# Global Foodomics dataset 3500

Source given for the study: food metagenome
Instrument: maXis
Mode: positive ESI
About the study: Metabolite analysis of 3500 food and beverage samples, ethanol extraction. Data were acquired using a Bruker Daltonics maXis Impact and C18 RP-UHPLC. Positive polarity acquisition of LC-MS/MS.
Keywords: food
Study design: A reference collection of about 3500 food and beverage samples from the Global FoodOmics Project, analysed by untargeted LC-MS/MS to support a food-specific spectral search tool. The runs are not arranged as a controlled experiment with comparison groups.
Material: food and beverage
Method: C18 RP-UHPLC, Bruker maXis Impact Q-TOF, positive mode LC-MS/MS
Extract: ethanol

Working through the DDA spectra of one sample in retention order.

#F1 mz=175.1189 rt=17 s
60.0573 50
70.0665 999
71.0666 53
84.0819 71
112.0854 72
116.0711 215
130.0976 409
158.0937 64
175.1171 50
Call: Putatively Arginine (C6H14N4O2, [M+H]+): N=C(N)NCCCC(N)C(=O)O. (Organic acids and derivatives > Carboxylic acids and derivatives).
Peak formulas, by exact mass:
  m/z 116.0711 C5H10NO2+
  m/z 130.0976 C5H12N3O+
  m/z 175.1171 C6H15N4O2+ precursor

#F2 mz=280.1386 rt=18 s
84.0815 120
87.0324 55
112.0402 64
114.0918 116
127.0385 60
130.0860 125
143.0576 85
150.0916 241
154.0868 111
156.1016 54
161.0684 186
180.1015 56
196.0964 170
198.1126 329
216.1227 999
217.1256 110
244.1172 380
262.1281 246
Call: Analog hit: a known compound | CC(C)(C)C(N)C(=O)OCC(=O)C(O)C(O)C(O)CO | [M+H]+ | delta -14.0157 | -CH2. Likely C11H21NO7, observed as [M+H]+. Treat the relationship as a lead only.
Peak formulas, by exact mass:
  m/z 84.0815 C5H10N+
  m/z 114.0918 C6H12NO+
  m/z 130.0860 C6H12NO2+
  m/z 150.0916 C9H12NO+
  m/z 154.0868 C8H12NO2+
  m/z 156.1016 C8H14NO2+
  m/z 196.0964 C10H14NO3+
  m/z 198.1126 C10H16NO3+
  m/z 216.1227 C10H18NO4+
  m/z 244.1172 C11H18NO5+
  m/z 262.1281 C11H20NO6+

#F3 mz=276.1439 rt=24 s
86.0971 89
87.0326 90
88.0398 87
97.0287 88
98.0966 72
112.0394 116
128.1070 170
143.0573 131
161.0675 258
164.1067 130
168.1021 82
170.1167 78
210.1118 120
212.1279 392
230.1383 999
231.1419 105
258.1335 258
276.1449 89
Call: Composition C12H22NO6+; not identified further. Class: Carboxylic acids and derivatives. Estimated probability 1.00.
Peak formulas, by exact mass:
  m/z 86.0971 C5H12N+
  m/z 88.0398 C3H6NO2+
  m/z 97.0287 C5H5O2+
  m/z 98.0966 C6H12N+
  m/z 112.0394 C5H6NO2+
  m/z 128.1070 C7H14NO+
  m/z 164.1067 C10H14NO+
  m/z 168.1021 C9H14NO2+
  m/z 170.1167 C9H16NO2+
  m/z 210.1118 C11H16NO3+
  m/z 212.1279 C11H18NO3+
  m/z 230.1383 C11H20NO4+
  m/z 258.1335 C12H20NO5+
  m/z 276.1449 C12H22NO6+ precursor

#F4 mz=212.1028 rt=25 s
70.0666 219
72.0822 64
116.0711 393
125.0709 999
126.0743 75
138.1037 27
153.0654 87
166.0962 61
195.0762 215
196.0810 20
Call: Likely formula C9H13N3O3 ([M+H]+, ion C9H14N3O3+). Class: Carboxylic acids and derivatives. Estimated probability 0.93.
Peak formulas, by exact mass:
  m/z 116.0711 C5H10NO2+
  m/z 125.0709 C6H9N2O+
  m/z 153.0654 C7H9N2O2+
  m/z 195.0762 C9H11N2O3+

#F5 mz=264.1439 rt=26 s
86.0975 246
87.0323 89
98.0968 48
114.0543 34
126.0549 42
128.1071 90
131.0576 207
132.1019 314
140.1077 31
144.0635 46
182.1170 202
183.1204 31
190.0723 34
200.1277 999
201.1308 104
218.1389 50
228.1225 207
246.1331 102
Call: Level 3: related to the [M+H]+ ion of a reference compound, CC(C)(C)C(N)C(=O)OCC(=O)C(O)C(O)C(O)CO, with -CH2O (-30.0106 Da). That gives C11H21NO6 ([M+H]+). The formula is firmer than the structure.
Peak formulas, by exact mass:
  m/z 98.0968 C6H12N+
  m/z 126.0549 C6H8NO2+
  m/z 128.1071 C7H14NO+
  m/z 132.1019 C6H14NO2+
  m/z 140.1077 C8H14NO+
  m/z 182.1170 C10H16NO2+
  m/z 200.1277 C10H18NO3+
  m/z 218.1389 C10H20NO4+
  m/z 228.1225 C11H18NO4+
  m/z 246.1331 C11H20NO5+

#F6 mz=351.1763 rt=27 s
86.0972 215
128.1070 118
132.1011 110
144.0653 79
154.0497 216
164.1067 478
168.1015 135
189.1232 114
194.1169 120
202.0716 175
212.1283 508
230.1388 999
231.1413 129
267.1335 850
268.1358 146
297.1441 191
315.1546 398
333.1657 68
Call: Likely formula C14H26N2O8 ([M+H]+, ion C14H27N2O8+). Class: Carboxylic acids and derivatives. Estimated probability 0.99.
Peak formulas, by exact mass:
  m/z 86.0972 C5H12N+
  m/z 128.1070 C7H14NO+
  m/z 132.1011 C6H14NO2+
  m/z 144.0653 C6H10NO3+
  m/z 154.0497 C7H8NO3+
  m/z 164.1067 C10H14NO+
  m/z 168.1015 C9H14NO2+
  m/z 189.1232 C8H17N2O3+
  m/z 194.1169 C11H16NO2+
  m/z 202.0716 C8H12NO5+
  m/z 212.1283 C11H18NO3+
  m/z 230.1388 C11H20NO4+
  m/z 267.1335 C13H19N2O4+
  m/z 297.1441 C14H21N2O5+
  m/z 315.1546 C14H23N2O6+
  m/z 333.1657 C14H25N2O7+
Ranked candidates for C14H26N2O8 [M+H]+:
  CC(C)CC(NCC(=O)C(O)C(O)C(O)CO)C(=O)NCC(=O)O (in silico), p=10%
  CCC(C)C(NCC(=O)C(O)C(O)C(O)CO)C(=O)NCC(=O)O (in silico), p=4%
  something else, p=86%

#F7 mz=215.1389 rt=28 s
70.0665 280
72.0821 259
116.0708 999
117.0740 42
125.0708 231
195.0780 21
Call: Likely formula C10H18N2O3 ([M+H]+, ion C10H19N2O3+). Class: Carboxylic acids and derivatives. Estimated probability 1.00.
Peak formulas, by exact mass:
  m/z 116.0708 C5H10NO2+
  m/z 125.0708 C6H9N2O+

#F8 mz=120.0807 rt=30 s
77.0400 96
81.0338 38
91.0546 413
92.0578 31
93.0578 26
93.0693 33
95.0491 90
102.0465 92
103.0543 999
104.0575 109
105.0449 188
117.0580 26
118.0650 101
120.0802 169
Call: Composition C8H10N+; not identified further. Estimated probability 1.00.
Peak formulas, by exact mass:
  m/z 91.0546 C7H7+
  m/z 103.0543 C8H7+
  m/z 120.0802 C8H10N+ precursor

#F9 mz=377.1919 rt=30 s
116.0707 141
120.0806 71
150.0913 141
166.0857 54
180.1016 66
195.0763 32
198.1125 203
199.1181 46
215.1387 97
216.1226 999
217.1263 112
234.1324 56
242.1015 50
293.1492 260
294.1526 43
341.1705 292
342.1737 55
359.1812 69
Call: Likely formula C16H28N2O8 ([M+H]+, ion C16H29N2O8+). Class: Carboxylic acids and derivatives. Estimated probability 0.99.
Peak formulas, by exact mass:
  m/z 116.0707 C5H10NO2+
  m/z 120.0806 C8H10N+
  m/z 150.0913 C9H12NO+
  m/z 166.0857 C9H12NO2+
  m/z 180.1016 C10H14NO2+
  m/z 198.1125 C10H16NO3+
  m/z 215.1387 C10H19N2O3+
  m/z 216.1226 C10H18NO4+
  m/z 242.1015 C11H16NO5+
  m/z 293.1492 C15H21N2O4+
  m/z 341.1705 C16H25N2O6+
  m/z 359.1812 C16H27N2O7+
Ranked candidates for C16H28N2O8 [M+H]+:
  CC(C)C(NCC(=O)C(O)C(O)C(O)CO)C(=O)N1CCCC1C(=O)O (in silico), p=14%
  something else, p=86%

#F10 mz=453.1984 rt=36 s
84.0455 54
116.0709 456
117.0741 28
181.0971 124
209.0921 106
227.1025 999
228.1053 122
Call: Composition C20H29N4O8+; not identified further. Estimated probability 0.93.
Peak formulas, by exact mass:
  m/z 116.0709 C5H10NO2+
  m/z 181.0971 C9H13N2O2+
  m/z 209.0921 C10H13N2O3+
  m/z 227.1025 C10H15N2O4+

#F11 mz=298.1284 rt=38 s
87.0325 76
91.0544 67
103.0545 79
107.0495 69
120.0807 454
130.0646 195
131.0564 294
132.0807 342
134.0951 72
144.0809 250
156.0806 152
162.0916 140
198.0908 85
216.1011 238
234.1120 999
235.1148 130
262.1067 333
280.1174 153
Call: Likely formula C14H19NO6 ([M+H]+, ion C14H20NO6+). Class: Carboxylic acids and derivatives. Estimated probability 0.99.
Peak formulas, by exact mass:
  m/z 91.0544 C7H7+
  m/z 103.0545 C8H7+
  m/z 107.0495 C7H7O+
  m/z 120.0807 C8H10N+
  m/z 130.0646 C9H8N+
  m/z 132.0807 C9H10N+
  m/z 144.0809 C10H10N+
  m/z 156.0806 C11H10N+
  m/z 162.0916 C10H12NO+
  m/z 198.0908 C13H12NO+
  m/z 216.1011 C13H14NO2+
  m/z 234.1120 C13H16NO3+
  m/z 262.1067 C14H16NO4+
  m/z 280.1174 C14H18NO5+
Ranked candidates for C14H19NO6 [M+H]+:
  O=C(O)C(Cc1ccccc1)NCC1(O)OCC(O)C1O, p=28%
  O=CC(NC(Cc1ccccc1)C(=O)O)C(O)C(O)CO (in silico), p=5%
  O=C(O)C(Cc1ccccc1)N=CC(O)C(O)C(O)CO (in silico), p=3%
  something else, p=64%

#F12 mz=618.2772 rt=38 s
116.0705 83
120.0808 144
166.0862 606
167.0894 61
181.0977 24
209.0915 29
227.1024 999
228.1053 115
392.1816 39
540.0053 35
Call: Likely formula C29H39N5O10 ([M+H]+, ion C29H40N5O10+). Class: Polypeptides. Estimated probability 0.95.
Peak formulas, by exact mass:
  m/z 116.0705 C5H10NO2+
  m/z 120.0808 C8H10N+
  m/z 166.0862 C9H12NO2+
  m/z 227.1024 C10H15N2O4+
Ranked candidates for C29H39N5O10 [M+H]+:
  NC(CCC(=O)O)C(=O)N1CCCC1C(=O)N1CCCC1C(=O)NC(CCC(=O)O)C(=O)NC(Cc1ccccc1)C(=O)O (in silico), p=17%
  something else, p=83%

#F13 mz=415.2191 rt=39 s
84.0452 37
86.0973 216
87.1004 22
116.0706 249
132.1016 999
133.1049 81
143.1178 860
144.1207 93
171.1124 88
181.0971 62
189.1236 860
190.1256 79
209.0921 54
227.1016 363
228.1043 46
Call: Likely formula C18H30N4O7 ([M+H]+, ion C18H31N4O7+). Class: Polypeptides. Estimated probability 0.97.
Peak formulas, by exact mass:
  m/z 86.0973 C5H12N+
  m/z 116.0706 C5H10NO2+
  m/z 132.1016 C6H14NO2+
  m/z 143.1178 C7H15N2O+
  m/z 171.1124 C8H15N2O2+
  m/z 181.0971 C9H13N2O2+
  m/z 189.1236 C8H17N2O3+
  m/z 209.0921 C10H13N2O3+

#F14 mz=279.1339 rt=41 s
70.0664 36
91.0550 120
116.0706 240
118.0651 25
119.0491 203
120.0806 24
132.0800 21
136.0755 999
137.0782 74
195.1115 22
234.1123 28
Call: Composition C14H19N2O4+; not identified further. Class: Carboxylic acids and derivatives. Possibly formed in the source. Estimated probability 1.00.
Peak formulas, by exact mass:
  m/z 91.0550 C7H7+
  m/z 116.0706 C5H10NO2+
  m/z 119.0491 C8H7O+
  m/z 136.0755 C8H10NO+

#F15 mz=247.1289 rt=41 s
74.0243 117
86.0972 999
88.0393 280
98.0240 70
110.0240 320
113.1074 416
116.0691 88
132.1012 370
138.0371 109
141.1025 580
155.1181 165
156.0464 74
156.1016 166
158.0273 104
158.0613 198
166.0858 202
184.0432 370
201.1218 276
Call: aspartylleucine, CC(C)CC(NC(=O)C(N)CC(=O)O)C(=O)O or a close isomer (C10H18N2O5, [M+H]+). Class: Carboxylic acids and derivatives. Estimated probability 0.92.
Peak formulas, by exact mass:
  m/z 74.0243 C2H4NO2+
  m/z 86.0972 C5H12N+
  m/z 88.0393 C3H6NO2+
  m/z 98.0240 C4H4NO2+
  m/z 110.0240 C5H4NO2+
  m/z 113.1074 C6H13N2+
  m/z 132.1012 C6H14NO2+
  m/z 141.1025 C7H13N2O+
  m/z 155.1181 C8H15N2O+
  m/z 156.1016 C8H14NO2+
  m/z 166.0858 C9H12NO2+
Ranked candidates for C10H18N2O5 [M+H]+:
  aspartylleucine, CC(C)CC(NC(=O)C(N)CC(=O)O)C(=O)O, p=31%
  Asp-Ile, CCC(C)C(NC(=O)C(N)CC(=O)O)C(=O)O, p=8%
  something else, p=61%

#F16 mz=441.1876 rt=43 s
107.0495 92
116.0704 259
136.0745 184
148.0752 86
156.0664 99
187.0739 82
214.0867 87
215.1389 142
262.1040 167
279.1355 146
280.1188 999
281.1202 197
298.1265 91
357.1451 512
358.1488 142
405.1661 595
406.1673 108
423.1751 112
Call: Likely formula C20H28N2O9 ([M+H]+, ion C20H29N2O9+). Class: Carboxylic acids and derivatives. Estimated probability 0.95.
Peak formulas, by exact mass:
  m/z 107.0495 C7H7O+
  m/z 116.0704 C5H10NO2+
  m/z 148.0752 C9H10NO+
  m/z 156.0664 C7H10NO3+
  m/z 214.0867 C13H12NO2+
  m/z 215.1389 C10H19N2O3+
  m/z 280.1188 C14H18NO5+
  m/z 357.1451 C19H21N2O5+
  m/z 405.1661 C20H25N2O7+
  m/z 423.1751 C20H27N2O8+
Ranked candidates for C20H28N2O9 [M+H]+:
  O=C(CNC(Cc1ccc(O)cc1)C(=O)N1CCCC1C(=O)O)C(O)C(O)C(O)CO (in silico), p=7%
  O=C(O)C1CCCN1C(=O)C(Cc1ccc(O)cc1)NCC1(O)OC(CO)C(O)C1O (in silico), p=6%
  something else, p=87%

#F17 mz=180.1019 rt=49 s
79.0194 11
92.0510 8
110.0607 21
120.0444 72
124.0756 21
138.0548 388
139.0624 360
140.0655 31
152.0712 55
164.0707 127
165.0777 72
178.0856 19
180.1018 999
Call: Likely formula C10H13NO2 ([M+H]+, ion C10H14NO2+). Estimated probability 0.90.
Peak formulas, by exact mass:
  m/z 110.0607 C6H8NO+
  m/z 120.0444 C7H6NO+
  m/z 124.0756 C7H10NO+
  m/z 138.0548 C7H8NO2+
  m/z 139.0624 C7H9NO2+•
  m/z 152.0712 C8H10NO2+
  m/z 164.0707 C9H10NO2+
  m/z 165.0777 C9H11NO2+•
  m/z 180.1018 C10H14NO2+ precursor

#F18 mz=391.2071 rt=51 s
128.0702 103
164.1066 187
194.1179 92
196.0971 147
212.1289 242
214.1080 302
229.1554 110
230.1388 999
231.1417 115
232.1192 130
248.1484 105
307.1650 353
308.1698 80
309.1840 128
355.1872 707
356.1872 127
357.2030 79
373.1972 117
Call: Likely formula C17H30N2O8 ([M+H]+, ion C17H31N2O8+). Class: Carboxylic acids and derivatives. Estimated probability 0.83.
Peak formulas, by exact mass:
  m/z 128.0702 C6H10NO2+
  m/z 164.1066 C10H14NO+
  m/z 194.1179 C11H16NO2+
  m/z 196.0971 C10H14NO3+
  m/z 212.1289 C11H18NO3+
  m/z 214.1080 C10H16NO4+
  m/z 229.1554 C11H21N2O3+
  m/z 230.1388 C11H20NO4+
  m/z 248.1484 C11H22NO5+
  m/z 307.1650 C16H23N2O4+
  m/z 355.1872 C17H27N2O6+
  m/z 373.1972 C17H29N2O7+

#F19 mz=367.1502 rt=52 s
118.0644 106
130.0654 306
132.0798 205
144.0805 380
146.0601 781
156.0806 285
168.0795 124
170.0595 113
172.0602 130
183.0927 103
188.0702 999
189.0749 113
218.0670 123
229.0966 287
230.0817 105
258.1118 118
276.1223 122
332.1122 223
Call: C17H22N2O7, [M+H]+: 1-beta-D-Glucopyranosyl-L-tryptophan or an isomer (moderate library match). NC(Cc1cn(C2OC(CO)C(O)C(O)C2O)c2ccccc12)C(=O)O. (Nucleosides, nucleotides, and analogues > Nucleoside and nucleotide analogues).
Peak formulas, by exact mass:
  m/z 118.0644 C8H8N+
  m/z 130.0654 C9H8N+
  m/z 144.0805 C10H10N+
  m/z 146.0601 C9H8NO+
  m/z 156.0806 C11H10N+
  m/z 170.0595 C11H8NO+
  m/z 172.0602 C7H10NO4+
  m/z 188.0702 C11H10NO2+
  m/z 229.0966 C13H13N2O2+
  m/z 230.0817 C13H12NO3+
  m/z 258.1118 C15H16NO3+
  m/z 276.1223 C15H18NO4+
  m/z 332.1122 C17H18NO6+

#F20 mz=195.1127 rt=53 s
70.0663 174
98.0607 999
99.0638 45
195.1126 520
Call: Composition C10H15N2O2+; not identified further. Estimated probability 1.00.
Peak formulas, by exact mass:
  m/z 98.0607 C5H8NO+
  m/z 195.1126 C10H15N2O2+ precursor
